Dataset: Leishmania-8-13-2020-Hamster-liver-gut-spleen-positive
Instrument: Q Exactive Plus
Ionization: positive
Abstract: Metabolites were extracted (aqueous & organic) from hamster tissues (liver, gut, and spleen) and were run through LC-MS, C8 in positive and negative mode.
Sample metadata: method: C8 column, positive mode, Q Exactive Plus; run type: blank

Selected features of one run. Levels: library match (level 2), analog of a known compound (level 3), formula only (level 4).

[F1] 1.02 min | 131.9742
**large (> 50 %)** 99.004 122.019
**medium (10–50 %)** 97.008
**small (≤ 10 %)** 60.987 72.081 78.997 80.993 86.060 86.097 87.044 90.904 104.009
No annotation.

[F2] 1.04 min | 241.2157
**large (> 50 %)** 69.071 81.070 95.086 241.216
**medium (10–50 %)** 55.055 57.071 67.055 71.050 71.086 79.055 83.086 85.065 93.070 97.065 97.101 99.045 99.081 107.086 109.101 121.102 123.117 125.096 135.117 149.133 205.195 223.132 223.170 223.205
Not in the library, but it fragments like FA 14:1 offset by +14.0157 = +CH2. That gives C15H28O2 ([M+H]+). Suggests one more CH2 (methylated form or homolog). The formula is firmer than the structure.
Annotated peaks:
- 241.216 C15H29O2+ (precursor)
- 223.205 C15H27O+ (H2O lost)
- 205.195 C15H25+ (2 H2O lost)
- 125.096 C8H13O+
- 123.117 C9H15+
- 121.102 C9H13+
- 109.101 C8H13+
- 107.086 C8H11+
- 99.081 C6H11O+
- 97.101 C7H13+
- 97.065 C6H9O+
- 95.086 C7H11+
- 93.070 C7H9+
- 85.065 C5H9O+
- 83.086 C6H11+
- 81.070 C6H9+
- 79.055 C6H7+
- 71.086 C5H11+
- 71.050 C4H7O+
- 69.071 C5H9+
- 67.055 C5H7+
- 57.071 C4H9+
- 55.055 C4H7+

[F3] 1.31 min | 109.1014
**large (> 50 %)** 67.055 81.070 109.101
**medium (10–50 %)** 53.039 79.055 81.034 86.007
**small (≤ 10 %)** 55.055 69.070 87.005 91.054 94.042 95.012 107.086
Ion formula C8H13+; adduct and structure open.
Annotated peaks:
- 109.101 C8H13+ (precursor)
- 81.070 C6H9+ (C2H4 lost)
- 79.055 C6H7+ (C2H6 lost)
- 67.055 C5H7+ (C3H6 lost)
- 55.055 C4H7+ (C4H6 lost)
- 53.039 C4H5+ (C4H8 lost)

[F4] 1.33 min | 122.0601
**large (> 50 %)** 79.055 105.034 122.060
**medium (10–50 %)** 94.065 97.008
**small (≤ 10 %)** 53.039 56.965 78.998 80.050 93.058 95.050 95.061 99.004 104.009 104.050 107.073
Ion formula C7H8NO+; adduct and structure open.
Annotated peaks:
- 122.060 C7H8NO+ (precursor)
- 105.034 C7H5O+ (NH3 lost)
- 95.050 C6H7O+ (HCN lost)
- 94.065 C6H8N+ (CO lost)
- 80.050 C5H6N+ (C2H2O lost)
- 79.055 C6H7+ (HNCO lost)
- 53.039 C4H5+ (C3H3NO lost)

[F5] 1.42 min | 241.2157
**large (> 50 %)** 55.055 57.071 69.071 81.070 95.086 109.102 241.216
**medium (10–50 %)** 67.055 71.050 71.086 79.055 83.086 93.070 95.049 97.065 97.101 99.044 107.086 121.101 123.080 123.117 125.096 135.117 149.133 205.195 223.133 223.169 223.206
Level 3: related to FA 14:1, with +CH2 (+14.0157 Da). Formula C15H28O2, [M+H]+. Reads as one more CH2 (methylated form or homolog). Treat the relationship as a lead only.
Annotated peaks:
- 241.216 C15H29O2+ (precursor)
- 223.206 C15H27O+ (H2O lost)
- 205.195 C15H25+ (2 H2O lost)
- 125.096 C8H13O+
- 123.117 C9H15+
- 121.101 C9H13+
- 109.102 C8H13+
- 107.086 C8H11+
- 97.101 C7H13+
- 97.065 C6H9O+
- 95.086 C7H11+
- 93.070 C7H9+
- 83.086 C6H11+
- 81.070 C6H9+
- 79.055 C6H7+
- 71.086 C5H11+
- 71.050 C4H7O+
- 69.071 C5H9+
- 67.055 C5H7+
- 57.071 C4H9+
- 55.055 C4H7+

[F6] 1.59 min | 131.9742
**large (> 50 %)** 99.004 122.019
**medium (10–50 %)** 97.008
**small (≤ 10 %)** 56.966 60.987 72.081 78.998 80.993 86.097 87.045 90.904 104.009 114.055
No confident match or formula.

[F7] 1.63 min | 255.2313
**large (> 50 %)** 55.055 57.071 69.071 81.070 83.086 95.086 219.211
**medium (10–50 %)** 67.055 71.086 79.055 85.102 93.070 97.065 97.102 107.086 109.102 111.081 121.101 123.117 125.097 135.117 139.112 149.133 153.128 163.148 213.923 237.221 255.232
Ion formula C16H31O2+; adduct and structure open.
Annotated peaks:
- 255.232 C16H31O2+ (precursor)
- 219.211 C16H27+ (2 H2O lost)
- 153.128 C10H17O+
- 139.112 C9H15O+
- 135.117 C10H15+
- 125.097 C8H13O+
- 123.117 C9H15+
- 121.101 C9H13+
- 111.081 C7H11O+
- 109.102 C8H13+
- 107.086 C8H11+
- 97.102 C7H13+
- 97.065 C6H9O+
- 95.086 C7H11+
- 93.070 C7H9+
- 85.102 C6H13+
- 83.086 C6H11+
- 81.070 C6H9+
- 79.055 C6H7+
- 71.086 C5H11+
- 69.071 C5H9+
- 67.055 C5H7+
- 57.071 C4H9+
- 55.055 C4H7+

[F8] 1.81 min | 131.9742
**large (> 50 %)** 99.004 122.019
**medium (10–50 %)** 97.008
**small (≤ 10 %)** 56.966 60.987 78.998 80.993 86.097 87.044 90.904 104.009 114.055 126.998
No confident match or formula.

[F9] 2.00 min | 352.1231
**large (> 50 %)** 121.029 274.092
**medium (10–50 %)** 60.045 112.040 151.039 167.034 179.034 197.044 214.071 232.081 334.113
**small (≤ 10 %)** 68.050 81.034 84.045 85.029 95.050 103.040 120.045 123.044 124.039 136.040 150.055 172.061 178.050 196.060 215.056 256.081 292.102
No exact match. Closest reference: Aceneuramic acid, CC(=O)NC(C(O)CC(=O)C(=O)O)C(O)C(O)C(O)CO ([M+H]+ 310.1133), shifted by +42.0106 (+C2H2O). Formula C13H21NO10, [M+H]+. Most simply an acetyl group added, position undetermined.
Annotated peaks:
- 292.102 C11H18NO8+ (C2H4O2 lost)
- 274.092 C11H16NO7+ (C2H6O3 lost)
- 256.081 C11H14NO6+ (C2H8O4 lost)
- 232.081 C9H14NO6+
- 215.056 C9H11O6+
- 214.071 C9H12NO5+
- 179.034 C9H7O4+
- 178.050 C9H8NO3+
- 172.061 C7H10NO4+
- 167.034 C8H7O4+
- 151.039 C8H7O3+
- 150.055 C8H8NO2+
- 136.040 C7H6NO2+
- 123.044 C7H7O2+
- 121.029 C7H5O2+
- 120.045 C7H6NO+
- 112.040 C5H6NO2+
- 103.040 C4H7O3+
- 95.050 C6H7O+
- 85.029 C4H5O2+
- 84.045 C4H6NO+
- 81.034 C5H5O+
- 68.050 C4H6N+
- 60.045 C2H6NO+

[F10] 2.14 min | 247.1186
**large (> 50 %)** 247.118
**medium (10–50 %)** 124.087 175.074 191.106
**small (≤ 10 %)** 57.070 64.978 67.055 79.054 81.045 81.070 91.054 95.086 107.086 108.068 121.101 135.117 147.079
Unassigned.

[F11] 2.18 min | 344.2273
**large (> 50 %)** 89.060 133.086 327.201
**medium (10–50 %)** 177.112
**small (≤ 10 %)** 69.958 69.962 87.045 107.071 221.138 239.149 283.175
heptaethylene glycol, OCCOCCOCCOCCOCCOCCOCCO; C14H30O8, [M+NH4]+. No standard was run.
Annotated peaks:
- 283.175 C12H27O7+ from *OCCOCCOCCOCCOCCOCCO
- 239.149 C10H23O6+ from *OCCOCCOCCOCCOCCO
- 177.112 C8H17O4+ from *CCOCCOCCOCCO
- 133.086 C6H13O3+ from *CCOCCOCCO
- 89.060 C4H9O2+ from *CCOCCO
Possible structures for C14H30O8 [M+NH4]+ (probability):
- heptaethylene glycol, OCCOCCOCCOCCOCCOCCOCCO: 95%
- other: 5%

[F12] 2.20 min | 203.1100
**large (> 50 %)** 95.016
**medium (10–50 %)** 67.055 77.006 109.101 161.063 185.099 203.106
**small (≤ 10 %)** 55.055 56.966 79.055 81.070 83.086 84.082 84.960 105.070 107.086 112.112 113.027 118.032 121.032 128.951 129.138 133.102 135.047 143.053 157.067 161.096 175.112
Ion formula C10H19O2S+; adduct and structure open.
Annotated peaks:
- 185.099 C10H17OS+ (H2O lost)
- 161.063 C7H13O2S+ (C3H6 lost)
- 143.053 C7H11OS+ (C3H8O lost)
- 135.047 C5H11O2S+ (C5H8 lost)
- 109.101 C8H13+ (C2H6O2S lost)
- 107.086 C8H11+ (C2H8O2S lost)
- 95.016 C2H7O2S+
- 81.070 C6H9+
- 79.055 C6H7+
- 77.006 C2H5OS+
- 67.055 C5H7+
- 55.055 C4H7+

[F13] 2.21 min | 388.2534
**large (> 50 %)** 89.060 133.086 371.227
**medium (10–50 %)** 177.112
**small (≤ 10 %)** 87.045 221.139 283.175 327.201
Octaethylene glycol, OCCOCCOCCOCCOCCOCCOCCOCCO; C16H34O9, [M+NH4]+. No standard was run. Class: Organooxygen compounds.
Annotated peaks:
- 177.112 C8H17O4+ from *CCOCCOCCOCCO
- 133.086 C6H13O3+ from *CCOCCOCCO
- 89.060 C4H9O2+ from *CCOCCO
Possible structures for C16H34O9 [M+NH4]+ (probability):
- Octaethylene glycol, OCCOCCOCCOCCOCCOCCOCCOCCO: 92%
- other: 8%

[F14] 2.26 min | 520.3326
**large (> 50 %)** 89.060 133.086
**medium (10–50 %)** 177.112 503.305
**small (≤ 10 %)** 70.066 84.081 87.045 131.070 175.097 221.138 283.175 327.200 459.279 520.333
Putatively undecaethylene glycol (C22H46O12, [M+NH4]+): OCCOCCOCCOCCOCCOCCOCCOCCOCCOCCOCCO.
Annotated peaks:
- 520.333 C22H50NO12+ (precursor)
- 503.305 C22H47O12+ (NH3 lost)
- 221.138 C10H21O5+ from *CCOCCOCCOCCOCCO
- 177.112 C8H17O4+ from *CCOCCOCCOCCO
- 175.097 C8H15O4+
- 133.086 C6H13O3+ from *CCOCCOCCO
- 131.070 C6H11O3+
- 89.060 C4H9O2+ from *CCOCCO
- 87.045 C4H7O2+

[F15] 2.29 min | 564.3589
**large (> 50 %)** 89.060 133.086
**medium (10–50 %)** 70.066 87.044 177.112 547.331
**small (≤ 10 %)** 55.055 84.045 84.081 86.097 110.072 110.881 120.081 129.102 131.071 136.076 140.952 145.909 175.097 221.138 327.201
Ion formula C24H54NO13+; adduct and structure open.
Annotated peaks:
- 221.138 C10H21O5+
- 177.112 C8H17O4+
- 133.086 C6H13O3+
- 131.071 C6H11O3+
- 89.060 C4H9O2+
- 87.044 C4H7O2+

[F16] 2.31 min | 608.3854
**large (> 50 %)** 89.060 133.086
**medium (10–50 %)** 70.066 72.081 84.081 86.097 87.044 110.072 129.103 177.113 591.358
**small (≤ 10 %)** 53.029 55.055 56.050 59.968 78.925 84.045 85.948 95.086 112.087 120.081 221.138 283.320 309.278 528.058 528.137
Ion formula C26H58NO14+; adduct and structure open. Class: Organooxygen compounds.
Annotated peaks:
- 221.138 C10H21O5+
- 177.113 C8H17O4+
- 133.086 C6H13O3+
- 95.086 C7H11+
- 89.060 C4H9O2+
- 87.044 C4H7O2+

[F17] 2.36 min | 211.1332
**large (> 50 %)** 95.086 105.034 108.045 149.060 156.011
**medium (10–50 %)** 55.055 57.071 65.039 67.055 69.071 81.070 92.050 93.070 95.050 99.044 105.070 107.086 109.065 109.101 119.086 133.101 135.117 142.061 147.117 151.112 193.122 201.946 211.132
Likely formula C12H18O3 ([M+H]+, ion C12H19O3+).
Annotated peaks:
- 211.132 C12H19O3+ (precursor)
- 193.122 C12H17O2+ (H2O lost)
- 151.112 C10H15O+ (C2H4O2 lost)
- 149.060 C9H9O2+ (C3H10O lost)
- 147.117 C11H15+ (CH2O2 + H2O lost)
- 135.117 C10H15+ (C2H4O3 lost)
- 133.101 C10H13+ (C2H6O3 lost)
- 119.086 C9H11+ (C3H8O3 lost)
- 109.101 C8H13+
- 109.065 C7H9O+
- 107.086 C8H11+
- 105.070 C8H9+
- 105.034 C7H5O+
- 99.044 C5H7O2+
- 95.086 C7H11+
- 95.050 C6H7O+
- 93.070 C7H9+
- 81.070 C6H9+
- 69.071 C5H9+
- 67.055 C5H7+
- 65.039 C5H5+
- 57.071 C4H9+
- 55.055 C4H7+
Possible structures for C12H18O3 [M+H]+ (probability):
- Jasmonic acid, CCC=CCC1C(=O)CCC1CC(=O)O: 16%
- other: 84%

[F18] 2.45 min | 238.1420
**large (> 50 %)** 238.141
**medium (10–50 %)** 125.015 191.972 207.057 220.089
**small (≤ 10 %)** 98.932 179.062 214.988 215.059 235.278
Unknown.

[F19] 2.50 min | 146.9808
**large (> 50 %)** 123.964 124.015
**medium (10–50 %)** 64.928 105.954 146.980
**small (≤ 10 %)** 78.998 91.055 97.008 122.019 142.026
Unassigned.

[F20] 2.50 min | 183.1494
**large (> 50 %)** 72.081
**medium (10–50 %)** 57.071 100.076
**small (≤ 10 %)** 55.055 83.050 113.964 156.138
Ion formula C10H19N2O+; adduct and structure open.
Annotated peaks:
- 156.138 C9H18NO+ (HCN lost)
- 100.076 C5H10NO+ (C5H9N lost)
- 83.050 C5H7O+
- 72.081 C4H10N+
- 57.071 C4H9+
- 55.055 C4H7+

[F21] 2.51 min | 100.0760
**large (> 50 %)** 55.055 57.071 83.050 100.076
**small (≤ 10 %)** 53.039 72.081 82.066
Ion formula C5H10NO+; adduct and structure open.
Annotated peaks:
- 100.076 C5H10NO+ (precursor)
- 83.050 C5H7O+ (NH3 lost)
- 72.081 C4H10N+ (CO lost)
- 57.071 C4H9+ (HNCO lost)
- 55.055 C4H7+ (CH3NO lost)

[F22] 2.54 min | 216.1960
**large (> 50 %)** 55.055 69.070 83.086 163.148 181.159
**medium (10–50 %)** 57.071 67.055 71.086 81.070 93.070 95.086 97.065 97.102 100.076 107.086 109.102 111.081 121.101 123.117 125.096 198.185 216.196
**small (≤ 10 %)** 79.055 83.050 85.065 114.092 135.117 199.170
Ion formula C12H26NO2+; adduct and structure open.
Annotated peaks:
- 216.196 C12H26NO2+ (precursor)
- 199.170 C12H23O2+ (NH3 lost)
- 198.185 C12H24NO+ (H2O lost)
- 181.159 C12H21O+ (H2O + NH3 lost)
- 163.148 C12H19+ (2 H2O + NH3 lost)
- 135.117 C10H15+ (C2H11NO2 lost)
- 123.117 C9H15+ (C3H11NO2 lost)
- 121.101 C9H13+ (C3H13NO2 lost)
- 114.092 C6H12NO+
- 111.081 C7H11O+
- 109.102 C8H13+
- 107.086 C8H11+
- 100.076 C5H10NO+
- 97.102 C7H13+
- 97.065 C6H9O+
- 95.086 C7H11+
- 93.070 C7H9+
- 85.065 C5H9O+
- 83.086 C6H11+
- 83.050 C5H7O+
- 81.070 C6H9+
- 79.055 C6H7+
- 71.086 C5H11+
- 69.070 C5H9+
- 67.055 C5H7+
- 57.071 C4H9+
- 55.055 C4H7+
